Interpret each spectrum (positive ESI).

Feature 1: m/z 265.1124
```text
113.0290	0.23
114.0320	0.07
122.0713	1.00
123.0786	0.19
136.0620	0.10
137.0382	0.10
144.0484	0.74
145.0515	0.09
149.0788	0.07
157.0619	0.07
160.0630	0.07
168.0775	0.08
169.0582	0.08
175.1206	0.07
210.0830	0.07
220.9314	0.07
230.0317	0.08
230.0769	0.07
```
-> The ion is C12H17N4OS+. RT = 0.7 min.
Peak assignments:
- m/z 122.0713 C6H8N3+
- m/z 144.0484 C6H10NOS+
- m/z 230.0769 C12H12N3S+

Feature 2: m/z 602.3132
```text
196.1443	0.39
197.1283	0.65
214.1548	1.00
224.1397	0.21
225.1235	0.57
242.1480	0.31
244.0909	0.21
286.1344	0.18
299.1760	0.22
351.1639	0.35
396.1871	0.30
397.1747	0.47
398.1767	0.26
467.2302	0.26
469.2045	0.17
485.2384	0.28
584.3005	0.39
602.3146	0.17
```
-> Likely formula C25H43N7O10 ([M+H]+, ion C25H44N7O10+). RT = 3.0 min.
Peak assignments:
- m/z 196.1443 C10H18N3O+
- m/z 197.1283 C10H17N2O2+
- m/z 214.1548 C10H20N3O2+
- m/z 224.1397 C11H18N3O2+
- m/z 225.1235 C11H17N2O3+
- m/z 584.3005 C25H42N7O9+
- m/z 602.3146 C25H44N7O10+ precursor

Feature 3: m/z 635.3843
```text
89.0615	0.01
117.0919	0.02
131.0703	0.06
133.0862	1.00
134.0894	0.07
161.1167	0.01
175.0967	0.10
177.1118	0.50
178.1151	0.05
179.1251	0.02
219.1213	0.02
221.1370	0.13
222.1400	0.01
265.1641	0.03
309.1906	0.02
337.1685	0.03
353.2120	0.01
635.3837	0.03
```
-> The ion is C28H59O15+. RT = 4.2 min.
Peak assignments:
- m/z 131.0703 C6H11O3+
- m/z 133.0862 C6H13O3+
- m/z 175.0967 C8H15O4+
- m/z 177.1118 C8H17O4+
- m/z 221.1370 C10H21O5+
- m/z 635.3837 C28H59O15+ precursor

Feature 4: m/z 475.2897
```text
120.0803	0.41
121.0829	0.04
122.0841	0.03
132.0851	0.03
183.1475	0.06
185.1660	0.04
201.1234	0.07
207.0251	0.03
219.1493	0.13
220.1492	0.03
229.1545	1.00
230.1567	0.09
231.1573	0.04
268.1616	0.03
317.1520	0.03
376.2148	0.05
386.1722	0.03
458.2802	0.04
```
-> Likely formula C25H38N4O5 ([M+H]+, ion C25H39N4O5+). RT = 4.6 min.
Chance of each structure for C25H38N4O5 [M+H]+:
- CCC(C)C(NC(=O)C1CCCN1C(=O)C(Cc1ccccc1)NC(=O)C(N)C(C)C)C(=O)O (in silico) 0.12
- CC(C)CC(NC(=O)C1CCCN1C(=O)C(Cc1ccccc1)NC(=O)C(N)C(C)C)C(=O)O (in silico) 0.05
- not listed 0.83
Peak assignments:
- m/z 120.0803 C8H10N+
- m/z 183.1475 C10H19N2O+
- m/z 201.1234 C9H17N2O3+
- m/z 219.1493 C13H19N2O+
- m/z 229.1545 C11H21N2O3+

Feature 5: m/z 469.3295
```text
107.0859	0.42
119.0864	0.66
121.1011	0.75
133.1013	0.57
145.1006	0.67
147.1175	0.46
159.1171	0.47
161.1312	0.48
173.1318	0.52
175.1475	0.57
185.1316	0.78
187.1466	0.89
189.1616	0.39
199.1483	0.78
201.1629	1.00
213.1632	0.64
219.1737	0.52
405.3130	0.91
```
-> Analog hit: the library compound | C=C(C)C1CCC2(C(=O)O)CCC3(C)C(CCC4C5(C)CCC(=O)C(C)(C)C5C(O)CC43C)C12 | [M+H]+ | delta -2.0157 | -H2. Likely C30H44O4, observed as [M+H]+. Probably two fewer hydrogens (one more ring or double bond); the site is not known. The scaffold is a hypothesis. RT = 6.6 min.
Peak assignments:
- m/z 107.0859 C8H11+
- m/z 119.0864 C9H11+
- m/z 121.1011 C9H13+
- m/z 133.1013 C10H13+
- m/z 145.1006 C11H13+
- m/z 147.1175 C11H15+
- m/z 159.1171 C12H15+
- m/z 161.1312 C12H17+
- m/z 173.1318 C13H17+
- m/z 175.1475 C13H19+
- m/z 185.1316 C14H17+
- m/z 187.1466 C14H19+
- m/z 199.1483 C15H19+
- m/z 201.1629 C15H21+
- m/z 213.1632 C16H21+
- m/z 219.1737 C15H23O+
- m/z 405.3130 C29H41O+

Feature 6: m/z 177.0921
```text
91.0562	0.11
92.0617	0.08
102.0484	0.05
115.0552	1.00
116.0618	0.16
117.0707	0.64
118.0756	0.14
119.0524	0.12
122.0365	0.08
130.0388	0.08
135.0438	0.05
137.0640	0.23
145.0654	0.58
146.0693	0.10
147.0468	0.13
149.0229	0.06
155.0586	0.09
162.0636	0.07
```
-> The ion is C11H13O2+. RT = 7.1 min.
Peak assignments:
- m/z 91.0562 C7H7+
- m/z 115.0552 C9H7+
- m/z 117.0707 C9H9+
- m/z 135.0438 C8H7O2+
- m/z 145.0654 C10H9O+

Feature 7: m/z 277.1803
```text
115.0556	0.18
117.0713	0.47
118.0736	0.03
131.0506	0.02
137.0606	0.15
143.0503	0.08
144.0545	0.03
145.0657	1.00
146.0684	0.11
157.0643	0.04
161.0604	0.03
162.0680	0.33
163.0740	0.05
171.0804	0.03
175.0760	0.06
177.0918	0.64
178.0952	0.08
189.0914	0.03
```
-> C17H26O4, seen as [M+H-H2O]+. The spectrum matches 6-Gingerol, CCCCCC(O)CC(=O)CCc1ccc(O)c(OC)c1 (MSI level 2). A positional isomer or stereoisomer could give the same spectrum. RT = 7.1 min.
Peak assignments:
- m/z 115.0556 C9H7+
- m/z 117.0713 C9H9+
- m/z 131.0506 C9H7O+
- m/z 137.0606 C8H9O2+
- m/z 143.0503 C10H7O+
- m/z 145.0657 C10H9O+
- m/z 161.0604 C10H9O2+
- m/z 175.0760 C11H11O2+
- m/z 177.0918 C11H13O2+
- m/z 189.0914 C12H13O2+

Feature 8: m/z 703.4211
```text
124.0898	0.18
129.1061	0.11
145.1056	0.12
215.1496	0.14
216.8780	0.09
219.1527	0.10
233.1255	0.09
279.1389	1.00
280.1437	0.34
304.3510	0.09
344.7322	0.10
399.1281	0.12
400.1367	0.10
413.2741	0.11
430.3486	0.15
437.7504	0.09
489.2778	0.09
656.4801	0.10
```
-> Best formula C42H51FN8O as [M+H]+; not identified further. RT = 7.7 min.
Peak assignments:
- m/z 124.0898 C3H11FN3O+
- m/z 129.1061 C8H14F+
- m/z 219.1527 C15H20F+
- m/z 279.1389 C12H16FN6O+

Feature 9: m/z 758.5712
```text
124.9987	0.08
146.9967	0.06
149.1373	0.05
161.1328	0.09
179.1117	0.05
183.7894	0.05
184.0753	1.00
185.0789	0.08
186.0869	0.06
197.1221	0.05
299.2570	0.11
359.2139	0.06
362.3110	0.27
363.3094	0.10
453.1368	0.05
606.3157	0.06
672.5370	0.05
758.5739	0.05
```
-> Level 3: PC 34:2 | C42H80NO8P | [M+H]+. Only the total of carbons and double bonds is known. RT = 13.1 min.
Peak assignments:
- m/z 124.9987 C2H6O4P+
- m/z 161.1328 C12H17+
- m/z 186.0869 C5H17NO4P+
- m/z 299.2570 C18H35O3+
- m/z 363.3094 C20H43O5+
- m/z 758.5739 C42H81NO8P+ precursor

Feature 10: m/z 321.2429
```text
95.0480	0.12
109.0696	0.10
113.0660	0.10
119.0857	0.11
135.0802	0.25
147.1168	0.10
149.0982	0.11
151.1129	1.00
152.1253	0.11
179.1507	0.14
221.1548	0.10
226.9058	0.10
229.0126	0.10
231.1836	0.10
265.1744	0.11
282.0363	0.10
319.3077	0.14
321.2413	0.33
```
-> The ion is C20H33O3+. RT = 14.2 min.
Peak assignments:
- m/z 95.0480 C6H7O+
- m/z 119.0857 C9H11+
- m/z 135.0802 C9H11O+
- m/z 147.1168 C11H15+
- m/z 151.1129 C10H15O+
- m/z 221.1548 C14H21O2+
- m/z 321.2413 C20H33O3+ precursor

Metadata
Species: Homo sapiens
Instrument: maXis
Study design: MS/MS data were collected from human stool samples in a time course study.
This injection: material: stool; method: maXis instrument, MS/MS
Study: Human Stool Study from Human Stool
Tags: Human, Time Course, Stool
Repository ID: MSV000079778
